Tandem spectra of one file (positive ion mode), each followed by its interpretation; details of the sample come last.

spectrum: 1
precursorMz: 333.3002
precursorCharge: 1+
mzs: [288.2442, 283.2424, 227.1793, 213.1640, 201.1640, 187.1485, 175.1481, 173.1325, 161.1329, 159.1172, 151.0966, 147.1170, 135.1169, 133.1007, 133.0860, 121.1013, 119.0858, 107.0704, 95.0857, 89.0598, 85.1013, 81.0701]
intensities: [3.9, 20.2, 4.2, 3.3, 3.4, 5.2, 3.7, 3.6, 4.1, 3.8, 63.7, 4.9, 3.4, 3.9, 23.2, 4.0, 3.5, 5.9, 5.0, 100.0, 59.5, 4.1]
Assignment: Ion formula C19H41O4+; adduct and structure open. Class: Organooxygen compounds. Estimated probability 1.00. RT 659 s.
Peaks:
  m/z 161.1329 C12H17+
  m/z 151.0966 C6H15O4+
  m/z 147.1170 C11H15+
  m/z 107.0704 C4H11O3+
  m/z 95.0857 C7H11+
  m/z 85.1013 C6H13+
  m/z 81.0701 C6H9+

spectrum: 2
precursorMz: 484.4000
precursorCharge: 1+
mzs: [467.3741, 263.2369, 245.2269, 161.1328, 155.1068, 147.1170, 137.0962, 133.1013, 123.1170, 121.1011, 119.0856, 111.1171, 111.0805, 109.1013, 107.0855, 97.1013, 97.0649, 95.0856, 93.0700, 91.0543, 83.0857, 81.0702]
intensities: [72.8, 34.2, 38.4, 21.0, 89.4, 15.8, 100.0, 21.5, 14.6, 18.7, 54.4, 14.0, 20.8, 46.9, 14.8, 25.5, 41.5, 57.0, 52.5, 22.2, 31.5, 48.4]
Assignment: Ion formula C28H54NO5+; adduct and structure open. Estimated probability 0.91. RT 720 s.
Peaks:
  m/z 467.3741 C28H51O5+
  m/z 263.2369 C18H31O+
  m/z 245.2269 C18H29+
  m/z 161.1328 C12H17+
  m/z 155.1068 C9H15O2+
  m/z 147.1170 C11H15+
  m/z 137.0962 C9H13O+
  m/z 133.1013 C10H13+
  m/z 123.1170 C9H15+
  m/z 121.1011 C9H13+
  m/z 119.0856 C9H11+
  m/z 111.1171 C8H15+
  m/z 111.0805 C7H11O+
  m/z 109.1013 C8H13+
  m/z 107.0855 C8H11+
  m/z 97.1013 C7H13+
  m/z 97.0649 C6H9O+
  m/z 95.0856 C7H11+
  m/z 93.0700 C7H9+
  m/z 91.0543 C7H7+
  m/z 83.0857 C6H11+
  m/z 81.0702 C6H9+

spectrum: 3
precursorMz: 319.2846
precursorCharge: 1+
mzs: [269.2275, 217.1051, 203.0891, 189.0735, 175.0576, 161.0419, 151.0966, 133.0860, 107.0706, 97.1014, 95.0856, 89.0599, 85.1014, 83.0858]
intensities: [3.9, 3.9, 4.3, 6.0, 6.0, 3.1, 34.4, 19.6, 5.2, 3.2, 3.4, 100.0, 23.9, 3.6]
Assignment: C18H38O4, [M+H]+: Triethylene Glycol Monododecyl Ether or an isomer (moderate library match). CCCCCCCCCCCCOCCOCCOCCO The spectrum does not place double bonds or branches. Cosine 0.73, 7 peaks. RT 661 s.
Peaks:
  m/z 151.0966 C6H15O4+
  m/z 107.0706 C4H11O3+
  m/z 97.1014 C7H13+
  m/z 85.1014 C6H13+

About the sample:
Source given for the study: environmental samples
Instrument: Q Exactive
Study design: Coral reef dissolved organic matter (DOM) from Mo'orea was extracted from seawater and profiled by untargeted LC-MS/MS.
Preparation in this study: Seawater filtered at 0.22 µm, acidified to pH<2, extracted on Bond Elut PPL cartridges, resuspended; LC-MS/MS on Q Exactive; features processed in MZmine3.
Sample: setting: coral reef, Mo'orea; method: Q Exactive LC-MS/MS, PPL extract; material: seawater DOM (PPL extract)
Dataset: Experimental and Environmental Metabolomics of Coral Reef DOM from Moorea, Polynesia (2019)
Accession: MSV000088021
